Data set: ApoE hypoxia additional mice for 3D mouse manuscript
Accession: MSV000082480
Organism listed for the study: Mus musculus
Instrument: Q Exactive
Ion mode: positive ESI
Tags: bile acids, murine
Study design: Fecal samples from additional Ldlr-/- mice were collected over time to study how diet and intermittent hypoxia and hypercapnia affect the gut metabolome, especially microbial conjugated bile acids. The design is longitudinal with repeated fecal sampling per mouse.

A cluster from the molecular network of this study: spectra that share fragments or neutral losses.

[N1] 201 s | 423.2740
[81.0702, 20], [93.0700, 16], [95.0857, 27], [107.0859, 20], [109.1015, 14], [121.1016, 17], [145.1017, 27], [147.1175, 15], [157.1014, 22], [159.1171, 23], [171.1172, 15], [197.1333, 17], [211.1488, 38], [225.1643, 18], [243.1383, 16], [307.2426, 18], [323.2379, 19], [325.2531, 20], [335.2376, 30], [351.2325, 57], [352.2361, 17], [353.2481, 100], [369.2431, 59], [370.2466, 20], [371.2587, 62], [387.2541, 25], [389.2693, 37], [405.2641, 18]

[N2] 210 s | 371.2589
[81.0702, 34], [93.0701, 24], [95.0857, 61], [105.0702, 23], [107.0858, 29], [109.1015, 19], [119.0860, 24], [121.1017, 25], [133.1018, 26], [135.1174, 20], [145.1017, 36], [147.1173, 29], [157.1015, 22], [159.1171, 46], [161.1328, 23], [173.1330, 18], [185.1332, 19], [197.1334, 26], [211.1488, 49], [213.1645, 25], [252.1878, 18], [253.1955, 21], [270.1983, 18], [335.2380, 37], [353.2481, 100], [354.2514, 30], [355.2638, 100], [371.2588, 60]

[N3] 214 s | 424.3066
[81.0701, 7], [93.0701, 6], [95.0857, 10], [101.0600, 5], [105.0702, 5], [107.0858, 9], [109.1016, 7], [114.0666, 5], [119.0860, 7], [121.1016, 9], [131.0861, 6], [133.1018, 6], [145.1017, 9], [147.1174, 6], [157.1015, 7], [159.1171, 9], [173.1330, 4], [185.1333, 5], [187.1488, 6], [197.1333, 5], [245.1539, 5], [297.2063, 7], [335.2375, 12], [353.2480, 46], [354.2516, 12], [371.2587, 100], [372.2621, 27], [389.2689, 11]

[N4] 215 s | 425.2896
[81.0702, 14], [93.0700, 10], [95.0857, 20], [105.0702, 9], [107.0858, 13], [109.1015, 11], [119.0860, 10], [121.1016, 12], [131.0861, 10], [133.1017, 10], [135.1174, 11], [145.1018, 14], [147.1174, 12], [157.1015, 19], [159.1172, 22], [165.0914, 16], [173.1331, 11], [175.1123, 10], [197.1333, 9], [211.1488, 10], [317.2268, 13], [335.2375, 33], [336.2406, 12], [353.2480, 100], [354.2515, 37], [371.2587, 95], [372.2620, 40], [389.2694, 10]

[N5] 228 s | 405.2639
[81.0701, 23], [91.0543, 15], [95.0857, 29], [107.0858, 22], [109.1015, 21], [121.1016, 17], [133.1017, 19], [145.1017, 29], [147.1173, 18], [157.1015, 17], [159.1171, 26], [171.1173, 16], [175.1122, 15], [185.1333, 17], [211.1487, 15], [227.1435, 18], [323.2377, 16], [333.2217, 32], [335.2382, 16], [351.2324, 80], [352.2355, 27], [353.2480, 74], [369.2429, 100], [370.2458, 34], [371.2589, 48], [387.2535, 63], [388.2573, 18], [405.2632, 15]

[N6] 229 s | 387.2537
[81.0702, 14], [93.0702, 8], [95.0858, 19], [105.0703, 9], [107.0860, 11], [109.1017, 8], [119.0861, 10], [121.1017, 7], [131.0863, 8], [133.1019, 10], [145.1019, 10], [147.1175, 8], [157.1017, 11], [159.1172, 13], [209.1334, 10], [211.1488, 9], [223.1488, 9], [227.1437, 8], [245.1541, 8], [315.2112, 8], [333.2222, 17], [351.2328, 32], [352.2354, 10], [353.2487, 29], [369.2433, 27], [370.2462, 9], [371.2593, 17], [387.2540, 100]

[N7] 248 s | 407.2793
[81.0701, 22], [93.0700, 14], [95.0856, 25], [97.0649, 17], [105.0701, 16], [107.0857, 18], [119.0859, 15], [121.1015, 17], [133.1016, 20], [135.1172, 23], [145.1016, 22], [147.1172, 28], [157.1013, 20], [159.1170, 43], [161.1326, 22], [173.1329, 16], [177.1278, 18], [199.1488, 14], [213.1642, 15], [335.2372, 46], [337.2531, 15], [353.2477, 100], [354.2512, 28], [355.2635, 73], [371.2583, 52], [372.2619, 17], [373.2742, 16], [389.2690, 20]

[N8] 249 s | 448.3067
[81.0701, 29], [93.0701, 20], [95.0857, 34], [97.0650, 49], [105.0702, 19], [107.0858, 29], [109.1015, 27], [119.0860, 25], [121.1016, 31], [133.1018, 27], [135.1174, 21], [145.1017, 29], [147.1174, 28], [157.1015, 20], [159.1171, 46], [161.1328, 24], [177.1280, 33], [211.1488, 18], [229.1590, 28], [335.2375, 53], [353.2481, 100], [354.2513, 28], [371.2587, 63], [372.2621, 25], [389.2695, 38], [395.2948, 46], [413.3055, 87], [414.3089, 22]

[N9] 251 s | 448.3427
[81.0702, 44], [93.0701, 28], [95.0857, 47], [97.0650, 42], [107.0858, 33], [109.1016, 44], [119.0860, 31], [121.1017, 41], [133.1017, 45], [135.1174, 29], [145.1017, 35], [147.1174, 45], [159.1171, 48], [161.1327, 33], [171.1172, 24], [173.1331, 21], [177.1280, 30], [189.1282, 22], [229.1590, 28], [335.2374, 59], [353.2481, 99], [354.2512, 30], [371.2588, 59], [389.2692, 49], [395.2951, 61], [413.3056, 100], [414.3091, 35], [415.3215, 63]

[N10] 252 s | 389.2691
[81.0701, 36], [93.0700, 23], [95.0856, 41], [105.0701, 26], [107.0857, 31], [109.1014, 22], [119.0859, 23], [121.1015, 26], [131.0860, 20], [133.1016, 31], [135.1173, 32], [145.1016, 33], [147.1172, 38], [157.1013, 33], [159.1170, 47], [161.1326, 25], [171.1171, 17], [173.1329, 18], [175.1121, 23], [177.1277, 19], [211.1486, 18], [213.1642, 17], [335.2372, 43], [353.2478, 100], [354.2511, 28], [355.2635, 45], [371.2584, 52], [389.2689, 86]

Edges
N7 vs N10: delta m/z 18.0102, +H2O
N7 vs N5: delta m/z 2.0154, +H2
N8 vs N7: delta m/z 41.0274, +C2H3N
N4 vs N10: delta m/z 36.0205, +H4O2
N10 vs N2: delta m/z 18.0102, +H2O
N9 vs N10: delta m/z 59.0736, +C3H9N
N5 vs N6: delta m/z 18.0102, +H2O
N1 vs N5: delta m/z 18.0102, +H2O
N4 vs N3: delta m/z 0.9830, +O -HN

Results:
N7: Level 3: C24H38O5 | [M+H]+ | CC(CCC(=O)O)C1CCC2C3C(=O)C(O)C4CC(O)CCC4(C)C3CCC12C or isomer
N10: The ion is C24H37O4+. Class: Steroids and steroid derivatives.
N5: Main product ions: 387.2535 C24H35O4+, 369.2429 C24H33O3+, 351.2324 C24H31O2+. C24H37O5+; most likely C24H36O5 as [M+H]+. No structure assigned. Class: Steroids and steroid derivatives. (p = 0.81)
N8: C26H42NO5+; most likely C26H38O5 as [M+NH4]+. No structure assigned. Class: Steroids and steroid derivatives.
N4: C24H41O6+; most likely C24H40O6 as [M+H]+. No structure assigned. Class: Steroids and steroid derivatives.
N2: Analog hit: 3a,4b,7a-trihydroxy-5b-cholanoic acid | CC(CCC(=O)O)C1CCC2C3C(O)CC4C(O)C(O)CCC4(C)C3CCC12C | [M+H-2H2O]+ | delta -2.0157 | -H2. That gives C24H35O3+. Treat the relationship as a lead only.
N9: The ion is C27H46NO4+. This ion alone may not settle the call.
N6: Fragment formulas: 369.2433 C24H33O3+, 351.2328 C24H31O2+, 333.2222 C24H29O+, 95.0858 C7H11+. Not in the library, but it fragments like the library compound (CC(CCC(=O)O)C1CCC2C3C(=O)CC4CC(=O)CCC4(C)C3CCC12C) offset by -2.0157 = -H2. Ion C24H35O4+, neutral C24H34O4. The link is tentative.
N1: Assigned ions: 369.2431 C24H33O3+, 211.1488 C16H19+, 95.0857 C7H11+. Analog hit: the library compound | COC(=O)CCC(C)C1CCC2C3C(O)CC4CC(O)CCC4(C)C3CC(=O)C12C | [M+H]+ | delta +1.9793 | +O -CH2. That gives C24H38O6 ([M+H]+). The formula is firmer than the structure.
N3: Level 3: C24H38O5 | [M+NH4]+ | 3-Dehydrocholic acid or isomer | CC(CCC(=O)O)C1CCC2C3C(O)CC4CC(=O)CCC4(C)C3CC(O)C12C. Compound class: Lipids and lipid-like molecules > Steroids and steroid derivatives.
